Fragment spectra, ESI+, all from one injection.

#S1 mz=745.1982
strong (>30%): 151.0391 [C8H7O3+] 283.0600 [C16H11O5+] 313.0699 [C17H13O6+] 337.0707 [C19H13O6+]
medium (5-30%): 169.0498 [C8H9O4+] 271.0603 [C15H11O5+] 295.0849 309.0756 [C18H13O5+] 323.0912 [C19H15O5+] 349.0707 [C20H13O6+] 367.0816 [C20H15O7+] 379.0819 [C21H15O7+] 397.0921 [C21H17O8+] 415.1024 [C21H19O9+] 433.1129 [C21H21O10+]
weak (<5%): 81.0339 [C5H5O+] 361.0722 [C21H13O6+]
Best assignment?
Likely formula C35H36O18 ([M+H]+, ion C35H37O18+). Class: Flavonoids. Confidence 0.99. Elutes at 2.5 min.
Possible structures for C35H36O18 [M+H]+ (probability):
COc1cc(C(=O)OCC2OC(OC3C(c4c(O)cc5oc(-c6ccc(O)cc6)cc(=O)c5c4O)OC(CO)C(O)C3O)C(O)C(O)C2O)ccc1O (in silico), p=10%
something else, p=90%

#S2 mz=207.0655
strong (>30%): 91.0544 [C7H7+ (C4H4O4 lost)] 119.0493 [C8H7O+ (C3H4O3 lost)] 147.0442 [C9H7O2+ (C2H4O2 lost)] 175.0392 [C10H7O3+ (CH4O lost)] 207.0657 [C11H11O4+ precursor]
weak (<5%): 179.0708 [C10H11O3+ (CO lost)]
What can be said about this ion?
Composition C11H11O4+; not identified further. Class: Cinnamic acids and derivatives. Confidence 1.00. Elutes at 2.5 min.

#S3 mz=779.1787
strong (>30%): 453.0806 779.1795 [C36H36NaO18+ precursor]
medium (5-30%): 147.0438 [C9H7O2+] 321.0370 [C16H10NaO6+] 471.0885 [C21H20NaO11+] 659.1325
weak (<5%): 249.0744 [C11H14NaO5+] 297.1739 351.0486 [C17H12NaO7+] 431.4396 435.0695 [C21H16NaO9+] 468.8656 477.2068 [C32H29O4+] 596.5544 596.6507
Best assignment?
[M+Na]+ of C36H36O18: Isoorientin 2''-[p-coumaroyl-(->6)-glucoside], O=C(C=Cc1ccc(O)cc1)OCC1OC(OC2C(c3c(O)cc4oc(-c5ccc(O)c(O)c5)cc(=O)c4c3O)OC(CO)C(O)C2O)C(O)C(O)C1O, or an isomer much like it. Confidence 0.95. Elutes at 2.4 min.
Possible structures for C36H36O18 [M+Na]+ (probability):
Isoorientin 2''-[p-coumaroyl-(->6)-glucoside], O=C(C=Cc1ccc(O)cc1)OCC1OC(OC2C(c3c(O)cc4oc(-c5ccc(O)c(O)c5)cc(=O)c4c3O)OC(CO)C(O)C2O)C(O)C(O)C1O, p=25%
something else, p=75%

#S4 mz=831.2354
strong (>30%): 175.0393 [C10H7O3+] 207.0655 [C11H11O4+] 313.0691 343.0808 [C18H15O7+]
medium (5-30%): 147.0441 [C9H7O2+] 367.0816 [C20H15O7+] 445.1128 [C22H21O10+]
weak (<5%): 224.8975 301.0691 351.1066 [C17H19O8+] 401.2114 [C27H29O3+] 513.1755 [C27H29O10+] 547.1966 [C31H31O9+] 799.3563
Best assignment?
Likely formula C39H42O20 ([M+H]+, ion C39H43O20+). Confidence 0.97. Elutes at 2.6 min.
Possible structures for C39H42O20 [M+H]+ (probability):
7-O-(6-sinapoylglucosyl)isoscoparin, COc1cc(-c2cc(=O)c3c(O)c(C4OC(CO)C(O)C(O)C4O)c(OC4OC(COC(=O)C=Cc5cc(OC)c(O)c(OC)c5)C(O)C(O)C4O)cc3o2)ccc1O, p=22%
COc1cc(-c2cc(=O)c3c(O)c(C4OC(CO)C(O)C(O)C4OC4OC(COC(=O)C=Cc5cc(OC)c(O)c(OC)c5)C(O)C(O)C4O)c(O)cc3o2)ccc1O (in silico), p=12%
something else, p=66%

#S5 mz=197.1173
strong (>30%): 107.0855 [C8H11+ (C3H6O3 lost)] 133.1013 [C10H13+ (CH2O2 + H2O lost)] 135.1169 [C10H15+ (CH2O3 lost)] 179.1067 [C11H15O2+ (H2O lost)] 197.1173 [C11H17O3+ precursor]
medium (5-30%): 93.0700 [C7H9+ (C4H8O3 lost)] 105.0701 [C8H9+ (C3H8O3 lost)] 151.1115 [C10H15O+ (CH2O2 lost)] 161.0962 [C11H13O+ (2 H2O lost)]
What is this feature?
Neutral formula C11H16O3 ([M+H]+); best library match Loliolide, SMILES CC1(C)CC(O)CC2(C)OC(=O)C=C12. Elutes at 2.5 min.

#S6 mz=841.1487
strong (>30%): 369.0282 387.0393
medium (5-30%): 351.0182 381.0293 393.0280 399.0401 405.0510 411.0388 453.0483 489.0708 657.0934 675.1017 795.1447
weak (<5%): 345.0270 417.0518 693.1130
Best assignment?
No annotation. Elutes at 2.5 min.

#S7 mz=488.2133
strong (>30%): 137.0962 [C9H13O+] 223.1332 [C13H19O3+]
medium (5-30%): 85.0286 [C4H5O2+] 87.0443 [C4H7O2+] 97.0288 [C5H5O2+] 105.0184 [C3H5O4+] 121.0650 [C8H9O+] 127.0393 [C6H7O3+]
weak (<5%): 145.0497 [C6H9O4+] 159.0292 [C6H7O5+]
What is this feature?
Likely formula C22H30O11 ([M+NH4]+, ion C22H34NO11+). Confidence 0.97. Elutes at 2.6 min.

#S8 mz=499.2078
strong (>30%): 121.0285 [C7H5O2+] 130.0863 [C6H12NO2+] 250.1074 [C13H16NO4+]
medium (5-30%): 84.0809 [C5H10N+]
What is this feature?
Composition C26H31N2O8+; not identified further. Confidence 0.96. Elutes at 2.6 min.

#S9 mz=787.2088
strong (>30%): 177.0547 [C10H9O3+] 329.0656 [C17H13O7+]
medium (5-30%): 145.0285 [C9H5O2+] 299.0548 [C16H11O6+] 321.0971 [C16H17O7+] 353.0660 [C19H13O7+] 383.0764 [C20H15O8+] 395.0763 [C21H15O8+] 413.0871 [C21H17O9+] 431.0972 [C21H19O10+] 449.1080 [C21H21O11+]
Which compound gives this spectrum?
[M+H]+ of C37H38O19: COc1cc(C=CC(=O)OCC2OC(OC3C(c4c(O)cc5oc(-c6ccc(O)c(O)c6)cc(=O)c5c4O)OC(CO)C(O)C3O)C(O)C(O)C2O)ccc1O, or an isomer much like it. Class: Flavonoids. Confidence 0.99. Elutes at 2.4 min.
Possible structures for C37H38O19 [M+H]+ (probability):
COc1cc(C=CC(=O)OCC2OC(OC3C(c4c(O)cc5oc(-c6ccc(O)c(O)c6)cc(=O)c5c4O)OC(CO)C(O)C3O)C(O)C(O)C2O)ccc1O, p=19%
7-O-(6-feruoylglucosyl)isoorientin, COc1cc(C=CC(=O)OCC2OC(Oc3cc4oc(-c5ccc(O)c(O)c5)cc(=O)c4c(O)c3C3OC(CO)C(O)C(O)C3O)C(O)C(O)C2O)ccc1O, p=8%
something else, p=73%

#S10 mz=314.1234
strong (>30%): 107.0492 [C7H7O+] 133.0649 [C9H9O+ (C5H11NO6 lost)] 175.0755 [C11H11O2+ (C3H9NO5 lost)]
medium (5-30%): 147.0805 [C10H11O+ (C4H9NO6 lost)] 193.0861 [C11H13O3+ (C3H7NO4 lost)]
Annotation?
Composition C14H20NO7+; not identified further. Confidence 0.94. Elutes at 2.6 min.

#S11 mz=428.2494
strong (>30%): 139.1120 [C9H15O+] 231.1594 [C12H23O4+ (C6H15NO6 lost)]
medium (5-30%): 81.0700 [C6H9+] 121.1010 [C9H13+] 157.1226 [C9H17O2+]
Best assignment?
Best formula C18H34O10 as [M+NH4]+; not identified further. Elutes at 2.3 min.

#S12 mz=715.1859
strong (>30%): 121.0283 [C7H5O2+] 283.0602 [C16H11O5+] 313.0706 [C17H13O6+] 337.0702 [C19H13O6+]
medium (5-30%): 139.0386 [C7H7O3+] 200.9904 265.0697 295.0627 309.0756 [C18H13O5+] 349.0721 [C20H13O6+] 367.0815 [C20H15O7+] 379.0813 [C21H15O7+] 397.0912 [C21H17O8+] 415.1027 [C21H19O9+] 433.1132 [C21H21O10+]
weak (<5%): 95.8560 144.0898 271.0591 361.0691
What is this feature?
Likely formula C34H34O17 ([M+H]+, ion C34H35O17+). Confidence 0.99. Elutes at 2.5 min.
Possible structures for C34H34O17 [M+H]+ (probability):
O=C(OCC1OC(OC2C(c3c(O)cc4oc(-c5ccc(O)cc5)cc(=O)c4c3O)OC(CO)C(O)C2O)C(O)C(O)C1O)c1ccc(O)cc1 (in silico), p=15%
O=C(OCC1OC(Oc2cc3oc(-c4ccc(O)cc4)cc(=O)c3c(O)c2C2OC(CO)C(O)C(O)C2O)C(O)C(O)C1O)c1ccc(O)cc1 (in silico), p=6%
something else, p=79%

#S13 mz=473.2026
strong (>30%): 207.1382 [C13H19O2+]
medium (5-30%): 123.0441 [C7H7O2+] 127.0389 [C6H7O3+] 133.1014 [C10H13+] 137.0962 [C9H13O+] 147.1171 [C11H15+] 189.1267 [C13H17O+] 225.1483 [C13H21O3+]
weak (<5%): 119.0857 [C9H11+] 121.1010 [C9H13+] 139.1116 [C9H15O+]
Which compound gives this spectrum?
Composition C22H33O11+; not identified further. Confidence 0.99. Elutes at 2.6 min.

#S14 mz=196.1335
strong (>30%): 109.0649 [C7H9O+ (C4H9NO lost)] 137.0962 [C9H13O+ (C2H5NO lost)] 154.1228 [C9H16NO+ (C2H2O lost)]
medium (5-30%): 109.1013 [C8H13+ (C3H5NO2 lost)] 136.1122 [C9H14N+ (C2H4O2 lost)] 196.1337 [C11H18NO2+ precursor]
Best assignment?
Composition C11H18NO2+; not identified further. Confidence 1.00. Elutes at 2.4 min.

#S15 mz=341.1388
strong (>30%): 137.0599 [C8H9O2+] 187.0756 [C12H11O2+ (C8H10O3 lost)] 189.0912 [C12H13O2+ (C8H8O3 lost)] 217.0863 [C13H13O3+ (C7H8O2 lost)] 291.1019 [C19H15O3+ (CH6O2 lost)] 311.1278 [C19H19O4+ (CH2O lost)] 323.1281 [C20H19O4+ (H2O lost)]
medium (5-30%): 151.0752 [C9H11O2+ (C11H10O3 lost)] 157.0652 [C11H9O+ (C9H12O4 lost)] 174.0680 [C11H10O2+•] 175.0764 [C11H11O2+ (C9H10O3 lost)] 199.0768 203.0856 [C16H11+ (C4H10O5 lost)] 219.0812 [C16H11O+ (C4H10O4 lost)] 231.0798 [C17H11O+ (C3H10O4 lost)] 247.0750 [C17H11O2+ (C3H10O3 lost)] 248.0825 251.1074 [C17H15O2+ (C3H6O3 lost)] 259.0755 [C18H11O2+ (C2H10O3 lost)] 261.0911 [C18H13O2+ (C2H8O3 lost)] 263.1070 [C18H15O2+ (C2H6O3 lost)] 270.0876 271.0965 [C16H15O4+ (C4H6O lost)] 276.0789 279.1020 [C18H15O3+ (C2H6O2 lost)] 292.1084 293.0809 [C18H13O4+ (C2H8O lost)] 296.1042 [C18H16O4+•] 308.1042 341.1413 [C20H21O5+ precursor]
Identity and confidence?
Composition C20H21O5+; not identified further. Confidence 1.00. Elutes at 2.6 min.

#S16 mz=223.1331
strong (>30%): 109.0649 [C7H9O+ (C6H10O2 lost)] 121.0648 [C8H9O+ (C5H10O2 lost)] 137.0963 [C9H13O+ (C4H6O2 lost)]
medium (5-30%): 81.0701 [C6H9+ (C7H10O3 lost)] 83.0492 [C5H7O+ (C8H12O2 lost)] 87.0443 [C4H7O2+ (C9H12O lost)] 93.0701 [C7H9+ (C6H10O3 lost)] 121.1013 [C9H13+ (C4H6O3 lost)] 145.1017 [C11H13+ (C2H6O3 lost)] 149.0599 [C9H9O2+ (C4H10O lost)] 149.0963 [C10H13O+ (C3H6O2 lost)] 159.1175 [C12H15+ (CH2O2 + H2O lost)] 163.1119 [C11H15O+ (C2H4O2 lost)] 167.0704 [C9H11O3+ (C4H8 lost)] 177.1279 [C12H17O+ (CH2O2 lost)] 223.1328 [C13H19O3+ precursor]
weak (<5%): 91.0546 [C7H7+ (C6H12O3 lost)] 107.0857 [C8H11+ (C5H8O3 lost)] 119.0855 [C9H11+ (C4H8O3 lost)] 178.1232 205.1238
Best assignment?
Composition C13H19O3+; not identified further. Confidence 1.00. Elutes at 2.6 min.

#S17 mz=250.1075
strong (>30%): 121.0284 [C7H5O2+ (C6H11NO2 lost)] 130.0863 [C6H12NO2+ (C7H4O2 lost)]
medium (5-30%): 84.0809 [C5H10N+ (C8H6O4 lost)]
Best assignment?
Likely formula C13H15NO4 ([M+H]+, ion C13H16NO4+). Confidence 0.98. Elutes at 2.6 min.
Possible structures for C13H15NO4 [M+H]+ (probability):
1-(4-hydroxybenzoyl)piperidine-2-carboxylic acid, O=C(O)C1CCCCN1C(=O)c1ccc(O)cc1, p=12%
1-(4-hydroxybenzoyl)-2-methylpyrrolidine-2-carboxylic acid, CC1(C(=O)O)CCCN1C(=O)c1ccc(O)cc1, p=5%
something else, p=83%

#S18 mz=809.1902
strong (>30%): 453.0797 [C21H18NaO10+] 809.1906 [C37H38NaO19+ precursor]
medium (5-30%): 177.0551 [C10H9O3+] 321.0373 [C16H10NaO6+] 435.0683 [C21H16NaO9+] 471.0917 689.1426
weak (<5%): 117.0340 [C8H5O+] 145.0285 [C9H5O2+] 351.0495 [C19H11O7+] 361.0911 [C18H17O8+] 381.0575 [C18H14NaO8+] 387.0555 [C15H15O12+]
What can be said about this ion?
[M+Na]+ of C37H38O19: COc1cc(C=CC(=O)OCC2OC(OC3C(c4c(O)cc5oc(-c6ccc(O)c(O)c6)cc(=O)c5c4O)OC(CO)C(O)C3O)C(O)C(O)C2O)ccc1O, or an isomer much like it. Class: Flavonoids. Confidence 0.98. Elutes at 2.4 min.
Possible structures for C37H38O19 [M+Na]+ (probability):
COc1cc(C=CC(=O)OCC2OC(OC3C(c4c(O)cc5oc(-c6ccc(O)c(O)c6)cc(=O)c5c4O)OC(CO)C(O)C3O)C(O)C(O)C2O)ccc1O, p=24%
something else, p=76%

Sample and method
Organism or sample type: Cucumis melo
Mass spectrometer: Q Exactive
Treatment: uninoculated control
Material: leaf 1
Data set: bacterized plants
Repository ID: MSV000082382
